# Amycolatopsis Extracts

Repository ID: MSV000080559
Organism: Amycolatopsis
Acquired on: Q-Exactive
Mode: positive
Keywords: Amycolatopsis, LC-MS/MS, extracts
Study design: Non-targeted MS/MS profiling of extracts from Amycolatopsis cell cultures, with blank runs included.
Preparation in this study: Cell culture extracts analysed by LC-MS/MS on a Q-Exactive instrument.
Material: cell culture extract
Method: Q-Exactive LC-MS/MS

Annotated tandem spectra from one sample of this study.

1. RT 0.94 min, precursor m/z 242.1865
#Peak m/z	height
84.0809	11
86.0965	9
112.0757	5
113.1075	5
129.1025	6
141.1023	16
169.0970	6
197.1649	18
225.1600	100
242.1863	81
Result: C12H24N3O2+; most likely C12H23N3O2 as [M+H]+. No structure assigned.
Assigned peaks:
m/z 84.0809 C5H10N+
m/z 86.0965 C5H12N+
m/z 112.0757 C6H10NO+
m/z 113.1075 C6H13N2+
m/z 129.1025 C6H13N2O+
m/z 141.1023 C7H13N2O+
m/z 169.0970 C8H13N2O2+
m/z 197.1649 C11H21N2O+
m/z 225.1600 C12H21N2O2+
m/z 242.1863 precursor
Candidates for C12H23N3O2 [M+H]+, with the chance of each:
3-(4-aminobutyl)-6-(2-methylpropyl)piperazine-2,5-dione, CC(C)CC1NC(=O)C(CCCCN)NC1=O: 0.40
3-(4-aminobutyl)-6-[(2S)-butan-2-yl]piperazine-2,5-dione, CCC(C)C1NC(=O)C(CCCCN)NC1=O (in silico): 0.10
none of these: 0.50

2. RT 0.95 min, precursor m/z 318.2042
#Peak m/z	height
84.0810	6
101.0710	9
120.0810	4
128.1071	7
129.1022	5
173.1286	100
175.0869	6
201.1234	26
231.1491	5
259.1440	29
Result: C14H28N3O5+; most likely C14H27N3O5 as [M+H]+. No structure assigned.
Assigned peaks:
m/z 84.0810 C5H10N+
m/z 101.0710 C4H9N2O+
m/z 120.0810 C8H10N+
m/z 128.1071 C7H14NO+
m/z 129.1022 C6H13N2O+
m/z 173.1286 C8H17N2O2+
m/z 201.1234 C9H17N2O3+

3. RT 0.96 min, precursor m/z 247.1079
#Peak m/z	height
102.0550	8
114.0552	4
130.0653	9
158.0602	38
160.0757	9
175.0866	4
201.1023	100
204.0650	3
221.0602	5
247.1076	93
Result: C13H15N2O3+; most likely C13H14N2O3 as [M+H]+. No structure assigned. Class: Carboxylic acids and derivatives.
Assigned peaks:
m/z 102.0550 C4H8NO2+
m/z 130.0653 C9H8N+
m/z 158.0602 C10H8NO+
m/z 160.0757 C10H10NO+
m/z 175.0866 C10H11N2O+
m/z 201.1023 C12H13N2O+
m/z 247.1076 precursor

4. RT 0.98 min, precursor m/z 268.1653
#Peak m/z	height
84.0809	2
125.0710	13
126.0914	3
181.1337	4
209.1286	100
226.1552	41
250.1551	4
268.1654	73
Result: Composition C13H22N3O3+; not identified further. Class: Carboxylic acids and derivatives.
Assigned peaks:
m/z 125.0710 C6H9N2O+
m/z 181.1337 C10H17N2O+
m/z 209.1286 C11H17N2O2+
m/z 226.1552 C11H20N3O2+
m/z 268.1654 precursor

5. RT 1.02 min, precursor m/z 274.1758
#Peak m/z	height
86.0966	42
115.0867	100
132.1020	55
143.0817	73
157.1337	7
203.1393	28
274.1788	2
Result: C12H24N3O4+; most likely C12H23N3O4 as [M+H]+. No structure assigned.
Assigned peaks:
m/z 86.0966 C5H12N+
m/z 115.0867 C5H11N2O+
m/z 132.1020 C6H14NO2+
m/z 143.0817 C6H11N2O2+
m/z 157.1337 C8H17N2O+
m/z 203.1393 C9H19N2O3+
m/z 274.1788 precursor
Candidates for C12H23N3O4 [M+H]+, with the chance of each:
Ala-Ala-Leu, CC(C)CC(NC(=O)C(C)NC(=O)C(C)N)C(=O)O: 0.19
Ala-Ala-Ile, CCC(C)C(NC(=O)C(C)NC(=O)C(C)N)C(=O)O: 0.14
none of these: 0.67

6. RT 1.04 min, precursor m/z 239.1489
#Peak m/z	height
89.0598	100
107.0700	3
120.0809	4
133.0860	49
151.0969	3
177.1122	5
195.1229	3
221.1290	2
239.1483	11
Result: Composition C10H23O6+; not identified further. Class: Organooxygen compounds. Possibly formed in the source.
Assigned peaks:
m/z 89.0598 C4H9O2+
m/z 133.0860 C6H13O3+
m/z 177.1122 C8H17O4+
m/z 239.1483 precursor

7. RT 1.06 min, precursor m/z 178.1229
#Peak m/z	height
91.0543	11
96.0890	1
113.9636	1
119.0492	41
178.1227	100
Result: Composition C11H16NO+; not identified further.
Assigned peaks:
m/z 91.0543 C7H7+
m/z 119.0492 C8H7O+
m/z 178.1227 precursor

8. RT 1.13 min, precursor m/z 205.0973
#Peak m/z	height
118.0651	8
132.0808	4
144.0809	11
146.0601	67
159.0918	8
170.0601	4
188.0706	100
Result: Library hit: Tryptophan; C11H12N2O2; [M+H]+; NC(Cc1c[nH]c2ccccc12)C(=O)O. Could also be O=C(O)CNCc1c[nH]c2ccccc12. Class: Organoheterocyclic compounds > Indoles and derivatives.
Assigned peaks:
m/z 118.0651 C8H8N+
m/z 132.0808 C9H10N+
m/z 144.0809 C10H10N+
m/z 146.0601 C9H8NO+
m/z 159.0918 C10H11N2+
m/z 170.0601 C11H8NO+
m/z 188.0706 C11H10NO2+

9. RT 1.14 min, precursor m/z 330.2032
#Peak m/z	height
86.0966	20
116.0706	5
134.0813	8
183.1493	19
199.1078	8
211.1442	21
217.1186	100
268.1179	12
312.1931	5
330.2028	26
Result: C15H28N3O5+; most likely C15H27N3O5 as [M+H]+. No structure assigned. Class: Carboxylic acids and derivatives.
Assigned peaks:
m/z 86.0966 C5H12N+
m/z 116.0706 C5H10NO2+
m/z 134.0813 C5H12NO3+
m/z 183.1493 C10H19N2O+
m/z 199.1078 C9H15N2O3+
m/z 211.1442 C11H19N2O2+
m/z 217.1186 C9H17N2O4+
m/z 312.1931 C15H26N3O4+
m/z 330.2028 precursor
Candidates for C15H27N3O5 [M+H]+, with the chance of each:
Ile-Pro-Thr, CCC(C)C(N)C(=O)N1CCCC1C(=O)NC(C(=O)O)C(C)O: 0.30
Leu-Pro-Thr, CC(C)CC(N)C(=O)N1CCCC1C(=O)NC(C(=O)O)C(C)O: 0.17
none of these: 0.53

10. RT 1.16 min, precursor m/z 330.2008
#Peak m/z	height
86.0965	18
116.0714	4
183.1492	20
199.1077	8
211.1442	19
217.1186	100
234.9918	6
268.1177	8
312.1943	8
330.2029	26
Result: C15H28N3O5+; most likely C15H27N3O5 as [M+H]+. No structure assigned. Class: Carboxylic acids and derivatives.
Assigned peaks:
m/z 86.0965 C5H12N+
m/z 183.1492 C10H19N2O+
m/z 199.1077 C9H15N2O3+
m/z 211.1442 C11H19N2O2+
m/z 217.1186 C9H17N2O4+
m/z 330.2029 precursor
Candidates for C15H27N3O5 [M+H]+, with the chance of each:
Ile-Pro-Thr, CCC(C)C(N)C(=O)N1CCCC1C(=O)NC(C(=O)O)C(C)O: 0.30
Leu-Pro-Thr, CC(C)CC(N)C(=O)N1CCCC1C(=O)NC(C(=O)O)C(C)O: 0.17
none of these: 0.53

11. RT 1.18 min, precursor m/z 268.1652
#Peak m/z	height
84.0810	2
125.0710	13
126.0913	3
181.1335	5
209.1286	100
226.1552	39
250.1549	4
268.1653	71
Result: Composition C13H22N3O3+; not identified further. Class: Carboxylic acids and derivatives.
Assigned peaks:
m/z 125.0710 C6H9N2O+
m/z 181.1335 C10H17N2O+
m/z 209.1286 C11H17N2O2+
m/z 226.1552 C11H20N3O2+
m/z 268.1653 precursor

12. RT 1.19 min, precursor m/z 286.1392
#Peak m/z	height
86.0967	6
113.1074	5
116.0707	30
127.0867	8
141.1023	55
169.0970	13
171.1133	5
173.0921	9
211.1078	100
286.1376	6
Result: C12H20N3O5+; most likely C12H19N3O5 as [M+H]+. No structure assigned. Class: Carboxylic acids and derivatives.
Assigned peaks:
m/z 86.0967 C5H12N+
m/z 113.1074 C6H13N2+
m/z 116.0707 C5H10NO2+
m/z 127.0867 C6H11N2O+
m/z 141.1023 C7H13N2O+
m/z 169.0970 C8H13N2O2+
m/z 171.1133 C8H15N2O2+
m/z 173.0921 C7H13N2O3+
m/z 211.1078 C10H15N2O3+
m/z 286.1376 precursor
Candidates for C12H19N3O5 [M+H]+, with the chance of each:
CC(C)CC1NC(=O)C(CC(=O)NCC(=O)O)NC1=O (in silico): 0.20
none of these: 0.80

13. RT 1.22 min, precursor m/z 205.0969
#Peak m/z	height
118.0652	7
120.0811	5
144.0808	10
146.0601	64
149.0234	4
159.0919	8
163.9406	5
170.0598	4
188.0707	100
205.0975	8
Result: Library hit: Tryptophan; C11H12N2O2; [M+H]+; NC(Cc1c[nH]c2ccccc12)C(=O)O. Ambiguous: O=C(O)CNCc1c[nH]c2ccccc12 fits too. (Organoheterocyclic compounds / Indoles and derivatives).
Assigned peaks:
m/z 118.0652 C8H8N+
m/z 144.0808 C10H10N+
m/z 146.0601 C9H8NO+
m/z 159.0919 C10H11N2+
m/z 170.0598 C11H8NO+
m/z 188.0707 C11H10NO2+
m/z 205.0975 precursor

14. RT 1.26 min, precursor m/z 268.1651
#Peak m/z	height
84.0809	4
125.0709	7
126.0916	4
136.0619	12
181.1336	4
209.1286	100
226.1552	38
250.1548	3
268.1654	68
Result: C13H22N3O3+; most likely C13H21N3O3 as [M+H]+. No structure assigned. Class: Carboxylic acids and derivatives.
Assigned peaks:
m/z 84.0809 C5H10N+
m/z 125.0709 C6H9N2O+
m/z 126.0916 C7H12NO+
m/z 209.1286 C11H17N2O2+
m/z 226.1552 C11H20N3O2+
m/z 268.1654 precursor
Candidates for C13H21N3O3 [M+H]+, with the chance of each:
CC(=O)NCCCCC1NC(=O)C2CCCN2C1=O (in silico): 0.21
none of these: 0.79

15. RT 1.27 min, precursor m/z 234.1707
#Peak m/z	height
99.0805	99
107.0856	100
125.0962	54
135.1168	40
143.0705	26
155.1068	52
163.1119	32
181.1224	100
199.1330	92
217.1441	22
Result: Composition C11H24NO4+; not identified further.
Assigned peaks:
m/z 99.0805 C6H11O+
m/z 107.0856 C8H11+
m/z 125.0962 C8H13O+
m/z 135.1168 C10H15+
m/z 155.1068 C9H15O2+
m/z 163.1119 C11H15O+
m/z 181.1224 C11H17O2+
m/z 199.1330 C11H19O3+
m/z 217.1441 C11H21O4+

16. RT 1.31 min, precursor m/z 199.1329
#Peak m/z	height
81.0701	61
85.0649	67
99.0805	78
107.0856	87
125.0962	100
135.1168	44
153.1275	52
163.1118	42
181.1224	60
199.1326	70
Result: Composition C11H19O3+; not identified further.
Assigned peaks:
m/z 81.0701 C6H9+
m/z 85.0649 C5H9O+
m/z 99.0805 C6H11O+
m/z 107.0856 C8H11+
m/z 125.0962 C8H13O+
m/z 135.1168 C10H15+
m/z 153.1275 C10H17O+
m/z 163.1118 C11H15O+
m/z 181.1224 C11H17O2+
m/z 199.1326 precursor

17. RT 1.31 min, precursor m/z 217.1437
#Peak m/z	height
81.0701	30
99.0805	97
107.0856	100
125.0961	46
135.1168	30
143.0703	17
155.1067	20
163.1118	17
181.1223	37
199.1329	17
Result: Composition C11H21O4+; not identified further. Class: Oxolanes.
Assigned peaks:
m/z 81.0701 C6H9+
m/z 99.0805 C6H11O+
m/z 107.0856 C8H11+
m/z 125.0961 C8H13O+
m/z 135.1168 C10H15+
m/z 143.0703 C7H11O3+
m/z 155.1067 C9H15O2+
m/z 163.1118 C11H15O+
m/z 181.1223 C11H17O2+
m/z 199.1329 C11H19O3+

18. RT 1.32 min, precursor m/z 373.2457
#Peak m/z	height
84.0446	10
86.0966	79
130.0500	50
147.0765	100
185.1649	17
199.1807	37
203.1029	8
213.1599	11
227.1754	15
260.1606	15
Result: C17H33N4O5+; most likely C17H32N4O5 as [M+H]+. No structure assigned.
Assigned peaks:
m/z 84.0446 C4H6NO+
m/z 86.0966 C5H12N+
m/z 130.0500 C5H8NO3+
m/z 147.0765 C5H11N2O3+
m/z 185.1649 C10H21N2O+
m/z 199.1807 C11H23N2O+
m/z 203.1029 C8H15N2O4+
m/z 213.1599 C11H21N2O2+
m/z 227.1754 C12H23N2O2+
m/z 260.1606 C11H22N3O4+

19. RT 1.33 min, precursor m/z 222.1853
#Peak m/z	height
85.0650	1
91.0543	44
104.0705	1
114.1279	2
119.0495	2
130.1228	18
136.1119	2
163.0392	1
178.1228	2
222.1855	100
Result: C14H24NO+; most likely C14H24NO as [M]+. No structure assigned. Class: Benzene and substituted derivatives.
Assigned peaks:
m/z 91.0543 C7H7+
m/z 114.1279 C7H16N+
m/z 119.0495 C8H7O+
m/z 130.1228 C7H16NO+
m/z 178.1228 C11H16NO+
m/z 222.1855 precursor
Candidates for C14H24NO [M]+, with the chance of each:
C[N+](C)(CCCCCO)Cc1ccccc1 (in silico): 0.19
none of these: 0.81

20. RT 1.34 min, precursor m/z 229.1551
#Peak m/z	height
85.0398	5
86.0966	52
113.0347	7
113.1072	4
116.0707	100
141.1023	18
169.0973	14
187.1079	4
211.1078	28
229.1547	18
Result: Composition C11H21N2O3+; not identified further. Class: Carboxylic acids and derivatives.
Assigned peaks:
m/z 85.0398 C3H5N2O+
m/z 86.0966 C5H12N+
m/z 113.0347 C4H5N2O2+
m/z 116.0707 C5H10NO2+
m/z 141.1023 C7H13N2O+
m/z 169.0973 C8H13N2O2+
m/z 187.1079 C8H15N2O3+
m/z 229.1547 precursor

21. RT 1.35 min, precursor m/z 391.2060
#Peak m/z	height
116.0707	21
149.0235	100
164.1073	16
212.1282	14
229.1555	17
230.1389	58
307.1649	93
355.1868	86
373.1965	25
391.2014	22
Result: C17H31N2O8+; most likely C17H30N2O8 as [M+H]+. No structure assigned. Class: Carboxylic acids and derivatives.
Assigned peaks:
m/z 116.0707 C5H10NO2+
m/z 149.0235 C8H5O3+
m/z 164.1073 C10H14NO+
m/z 212.1282 C11H18NO3+
m/z 229.1555 C11H21N2O3+
m/z 230.1389 C11H20NO4+
m/z 307.1649 C16H23N2O4+
m/z 355.1868 C17H27N2O6+
m/z 373.1965 C17H29N2O7+
Candidates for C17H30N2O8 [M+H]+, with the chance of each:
CC(C)CC(NCC(=O)C(O)C(O)C(O)CO)C(=O)N1CCCC1C(=O)O (in silico): 0.15
none of these: 0.85

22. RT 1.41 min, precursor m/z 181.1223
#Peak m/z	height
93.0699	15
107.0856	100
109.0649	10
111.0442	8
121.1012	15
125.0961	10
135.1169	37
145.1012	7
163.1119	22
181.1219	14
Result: Composition C11H17O2+; not identified further. Class: Benzofurans.
Assigned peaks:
m/z 93.0699 C7H9+
m/z 107.0856 C8H11+
m/z 109.0649 C7H9O+
m/z 111.0442 C6H7O2+
m/z 121.1012 C9H13+
m/z 125.0961 C8H13O+
m/z 135.1169 C10H15+
m/z 145.1012 C11H13+
m/z 163.1119 C11H15O+
m/z 181.1219 precursor

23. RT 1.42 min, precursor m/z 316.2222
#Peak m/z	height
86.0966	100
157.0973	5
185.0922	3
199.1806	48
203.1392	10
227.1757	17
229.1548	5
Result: C15H30N3O4+; most likely C15H29N3O4 as [M+H]+. No structure assigned. Class: Polypeptides.
Assigned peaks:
m/z 86.0966 C5H12N+
m/z 157.0973 C7H13N2O2+
m/z 199.1806 C11H23N2O+
m/z 203.1392 C9H19N2O3+
m/z 227.1757 C12H23N2O2+
m/z 229.1548 C11H21N2O3+
Candidates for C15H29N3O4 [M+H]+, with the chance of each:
Ile-Ile-Ala, CCC(C)C(N)C(=O)NC(C(=O)NC(C)C(=O)O)C(C)CC: 0.09
Leu-Leu-Ala, CC(C)CC(N)C(=O)NC(CC(C)C)C(=O)NC(C)C(=O)O: 0.06
Ile-Leu-Ala, CCC(C)C(N)C(=O)NC(CC(C)C)C(=O)NC(C)C(=O)O: 0.06
Leu-Ile-Ala, CCC(C)C(NC(=O)C(N)CC(C)C)C(=O)NC(C)C(=O)O: 0.05
none of these: 0.74

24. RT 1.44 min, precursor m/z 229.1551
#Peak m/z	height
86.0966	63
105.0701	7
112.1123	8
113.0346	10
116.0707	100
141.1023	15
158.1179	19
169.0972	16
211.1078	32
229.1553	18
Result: C11H21N2O3+; most likely C11H20N2O3 as [M+H]+. No structure assigned. Class: Carboxylic acids and derivatives.
Assigned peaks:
m/z 86.0966 C5H12N+
m/z 105.0701 C8H9+
m/z 112.1123 C7H14N+
m/z 113.0346 C4H5N2O2+
m/z 116.0707 C5H10NO2+
m/z 141.1023 C7H13N2O+
m/z 158.1179 C8H16NO2+
m/z 169.0972 C8H13N2O2+
m/z 229.1553 precursor
Candidates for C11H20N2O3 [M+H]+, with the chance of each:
Leucylproline, CC(C)CC(N)C(=O)N1CCCC1C(=O)O: 0.30
H-Ile-Pro-OH, CCC(C)C(N)C(=O)N1CCCC1C(=O)O: 0.15
none of these: 0.55

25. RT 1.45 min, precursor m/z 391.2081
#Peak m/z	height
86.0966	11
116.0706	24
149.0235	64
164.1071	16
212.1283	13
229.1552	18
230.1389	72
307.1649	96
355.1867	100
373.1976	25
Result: C17H31N2O8+; most likely C17H30N2O8 as [M+H]+. No structure assigned. Class: Carboxylic acids and derivatives.
Assigned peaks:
m/z 86.0966 C5H12N+
m/z 116.0706 C5H10NO2+
m/z 149.0235 C8H5O3+
m/z 164.1071 C10H14NO+
m/z 212.1283 C11H18NO3+
m/z 229.1552 C11H21N2O3+
m/z 230.1389 C11H20NO4+
m/z 307.1649 C16H23N2O4+
m/z 355.1867 C17H27N2O6+
m/z 373.1976 C17H29N2O7+
Candidates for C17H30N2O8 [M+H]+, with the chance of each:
CC(C)CC(NCC(=O)C(O)C(O)C(O)CO)C(=O)N1CCCC1C(=O)O (in silico): 0.15
none of these: 0.85

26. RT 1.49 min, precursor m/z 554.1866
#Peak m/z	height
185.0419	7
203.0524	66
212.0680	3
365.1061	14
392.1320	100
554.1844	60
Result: C23H33NNaO13+; most likely C23H33NO13 as [M+Na]+. No structure assigned.
Assigned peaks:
m/z 185.0419 C6H10NaO5+
m/z 203.0524 C6H12NaO6+
m/z 365.1061 C12H22NaO11+
m/z 392.1320 C17H23NNaO8+
m/z 554.1844 precursor

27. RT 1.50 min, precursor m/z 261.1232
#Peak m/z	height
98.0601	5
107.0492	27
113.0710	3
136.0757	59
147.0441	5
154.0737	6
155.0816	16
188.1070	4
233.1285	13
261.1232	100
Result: Formula C14H16N2O3, ion [M+H]+. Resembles cyclo(tyrosyl-prolyl) (O=C1C(Cc2ccc(O)cc2)N=C(O)C2CCCN12) but not peak for peak; possibly an isomer. Belongs to Organic acids and derivatives / Carboxylic acids and derivatives.
Assigned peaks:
m/z 98.0601 C5H8NO+
m/z 107.0492 C7H7O+
m/z 113.0710 C5H9N2O+
m/z 136.0757 C8H10NO+
m/z 147.0441 C9H7O2+
m/z 155.0816 C7H11N2O2+
m/z 188.1070 C12H14NO+
m/z 233.1285 C13H17N2O2+
m/z 261.1232 precursor

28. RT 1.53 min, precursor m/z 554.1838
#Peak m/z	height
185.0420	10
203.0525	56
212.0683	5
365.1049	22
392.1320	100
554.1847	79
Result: C23H33NNaO13+; most likely C23H33NO13 as [M+Na]+. No structure assigned.
Assigned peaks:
m/z 185.0420 C6H10NaO5+
m/z 203.0525 C6H12NaO6+
m/z 212.0683 C11H11NNaO2+
m/z 365.1049 C12H22NaO11+
m/z 392.1320 C17H23NNaO8+
m/z 554.1847 precursor

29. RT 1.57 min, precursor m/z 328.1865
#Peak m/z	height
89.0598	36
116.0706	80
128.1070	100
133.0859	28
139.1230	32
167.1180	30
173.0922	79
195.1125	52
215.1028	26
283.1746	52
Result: C15H26N3O5+; most likely C15H25N3O5 as [M+H]+. No structure assigned.
Assigned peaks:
m/z 89.0598 C4H9O2+
m/z 116.0706 C5H10NO2+
m/z 128.1070 C7H14NO+
m/z 133.0859 C6H13O3+
m/z 139.1230 C8H15N2+
m/z 167.1180 C9H15N2O+
m/z 173.0922 C7H13N2O3+
m/z 195.1125 C10H15N2O2+
m/z 215.1028 C9H15N2O4+

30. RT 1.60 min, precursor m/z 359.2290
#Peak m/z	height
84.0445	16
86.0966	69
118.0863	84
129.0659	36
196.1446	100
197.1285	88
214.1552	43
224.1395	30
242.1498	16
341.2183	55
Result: C16H31N4O5+; most likely C16H30N4O5 as [M+H]+. No structure assigned.
Assigned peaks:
m/z 84.0445 C4H6NO+
m/z 86.0966 C5H12N+
m/z 118.0863 C5H12NO2+
m/z 129.0659 C5H9N2O2+
m/z 196.1446 C10H18N3O+
m/z 197.1285 C10H17N2O2+
m/z 214.1552 C10H20N3O2+
m/z 224.1395 C11H18N3O2+
m/z 242.1498 C11H20N3O3+
m/z 341.2183 C16H29N4O4+
Candidates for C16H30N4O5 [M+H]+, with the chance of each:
Gln-Leu-Val, CC(C)CC(NC(=O)C(N)CCC(N)=O)C(=O)NC(C(=O)O)C(C)C: 0.12
Gln-Ile-Val, CCC(C)C(NC(=O)C(N)CCC(N)=O)C(=O)NC(C(=O)O)C(C)C: 0.08
none of these: 0.80

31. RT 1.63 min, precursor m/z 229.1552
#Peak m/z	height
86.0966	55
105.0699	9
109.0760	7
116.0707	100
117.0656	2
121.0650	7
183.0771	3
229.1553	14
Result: C11H21N2O3+; most likely C11H20N2O3 as [M+H]+. No structure assigned. Class: Carboxylic acids and derivatives.
Assigned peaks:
m/z 86.0966 C5H12N+
m/z 105.0699 C8H9+
m/z 109.0760 C6H9N2+
m/z 116.0707 C5H10NO2+
m/z 121.0650 C8H9O+
m/z 229.1553 precursor
Candidates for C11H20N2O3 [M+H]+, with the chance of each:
H-Ile-Pro-OH, CCC(C)C(N)C(=O)N1CCCC1C(=O)O: 0.09
Leucylproline, CC(C)CC(N)C(=O)N1CCCC1C(=O)O: 0.09
none of these: 0.82

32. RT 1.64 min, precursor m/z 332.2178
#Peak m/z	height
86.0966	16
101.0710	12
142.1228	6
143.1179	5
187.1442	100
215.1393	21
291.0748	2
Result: C15H30N3O5+; most likely C15H29N3O5 as [M+H]+. No structure assigned. Class: Carboxylic acids and derivatives.
Assigned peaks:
m/z 86.0966 C5H12N+
m/z 101.0710 C4H9N2O+
m/z 142.1228 C8H16NO+
m/z 143.1179 C7H15N2O+
m/z 187.1442 C9H19N2O2+
m/z 215.1393 C10H19N2O3+
Candidates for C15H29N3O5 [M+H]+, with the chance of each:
Thr-Leu-Val, CC(C)CC(NC(=O)C(N)C(C)O)C(=O)NC(C(=O)O)C(C)C: 0.16
Thr-Ile-Val, CCC(C)C(NC(=O)C(N)C(C)O)C(=O)NC(C(=O)O)C(C)C: 0.11
none of these: 0.73

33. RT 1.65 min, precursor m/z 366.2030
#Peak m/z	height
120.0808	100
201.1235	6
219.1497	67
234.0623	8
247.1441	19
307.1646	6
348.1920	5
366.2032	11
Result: C18H28N3O5+; most likely C18H27N3O5 as [M+H]+. No structure assigned.
Assigned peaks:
m/z 120.0808 C8H10N+
m/z 201.1235 C9H17N2O3+
m/z 219.1497 C13H19N2O+
m/z 247.1441 C14H19N2O2+
m/z 307.1646 C16H23N2O4+
m/z 348.1920 C18H26N3O4+
m/z 366.2032 precursor

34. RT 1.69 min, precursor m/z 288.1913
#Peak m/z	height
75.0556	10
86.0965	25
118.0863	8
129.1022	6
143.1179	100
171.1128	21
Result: C13H26N3O4+; most likely C13H25N3O4 as [M+H]+. No structure assigned.
Assigned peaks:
m/z 75.0556 C2H7N2O+
m/z 86.0965 C5H12N+
m/z 118.0863 C5H12NO2+
m/z 129.1022 C6H13N2O+
m/z 143.1179 C7H15N2O+
m/z 171.1128 C8H15N2O2+
Candidates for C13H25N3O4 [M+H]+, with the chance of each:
Gly-Ile-Val, CCC(C)C(NC(=O)CN)C(=O)NC(C(=O)O)C(C)C: 0.23
Gly-Leu-Val, CC(C)CC(NC(=O)CN)C(=O)NC(C(=O)O)C(C)C: 0.07
none of these: 0.70

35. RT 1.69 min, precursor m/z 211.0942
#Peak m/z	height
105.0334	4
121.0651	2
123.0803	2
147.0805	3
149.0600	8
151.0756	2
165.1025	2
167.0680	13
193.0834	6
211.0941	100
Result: Composition C9H16NaO4+; not identified further.
Assigned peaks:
m/z 105.0334 C7H5O+
m/z 121.0651 C8H9O+
m/z 123.0803 C8H11O+
m/z 151.0756 C9H11O2+
m/z 167.0680 C7H12NaO3+
m/z 193.0834 C9H14NaO3+
m/z 211.0941 precursor

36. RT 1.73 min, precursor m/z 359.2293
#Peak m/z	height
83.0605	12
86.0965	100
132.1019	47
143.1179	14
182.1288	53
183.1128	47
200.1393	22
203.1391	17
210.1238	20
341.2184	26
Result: C16H31N4O5+; most likely C16H30N4O5 as [M+H]+. No structure assigned.
Assigned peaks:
m/z 83.0605 C4H7N2+
m/z 86.0965 C5H12N+
m/z 132.1019 C6H14NO2+
m/z 143.1179 C7H15N2O+
m/z 182.1288 C9H16N3O+
m/z 183.1128 C9H15N2O2+
m/z 200.1393 C9H18N3O2+
m/z 203.1391 C9H19N2O3+
m/z 210.1238 C10H16N3O2+
m/z 341.2184 C16H29N4O4+

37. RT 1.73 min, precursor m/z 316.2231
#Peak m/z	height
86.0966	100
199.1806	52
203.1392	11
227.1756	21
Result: C15H30N3O4+; most likely C15H29N3O4 as [M+H]+. No structure assigned. Class: Polypeptides.
Assigned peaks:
m/z 86.0966 C5H12N+
m/z 199.1806 C11H23N2O+
m/z 203.1392 C9H19N2O3+
m/z 227.1756 C12H23N2O2+
Candidates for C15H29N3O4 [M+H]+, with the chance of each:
Ile-Ile-Ala, CCC(C)C(N)C(=O)NC(C(=O)NC(C)C(=O)O)C(C)CC: 0.09
Leu-Leu-Ala, CC(C)CC(N)C(=O)NC(CC(C)C)C(=O)NC(C)C(=O)O: 0.06
Ile-Leu-Ala, CCC(C)C(N)C(=O)NC(CC(C)C)C(=O)NC(C)C(=O)O: 0.06
Leu-Ile-Ala, CCC(C)C(NC(=O)C(N)CC(C)C)C(=O)NC(C)C(=O)O: 0.05
none of these: 0.74

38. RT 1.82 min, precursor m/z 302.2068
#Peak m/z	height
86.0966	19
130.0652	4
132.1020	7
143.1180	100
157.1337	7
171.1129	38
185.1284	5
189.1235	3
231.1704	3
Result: C14H28N3O4+; most likely C14H27N3O4 as [M+H]+. No structure assigned.
Assigned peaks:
m/z 86.0966 C5H12N+
m/z 132.1020 C6H14NO2+
m/z 143.1180 C7H15N2O+
m/z 157.1337 C8H17N2O+
m/z 171.1129 C8H15N2O2+
m/z 185.1284 C9H17N2O2+
Candidates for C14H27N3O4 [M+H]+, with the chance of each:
Ala-Val-Leu, CC(C)CC(NC(=O)C(NC(=O)C(C)N)C(C)C)C(=O)O: 0.09
Ala-Val-Ile, CCC(C)C(NC(=O)C(NC(=O)C(C)N)C(C)C)C(=O)O: 0.06
none of these: 0.85
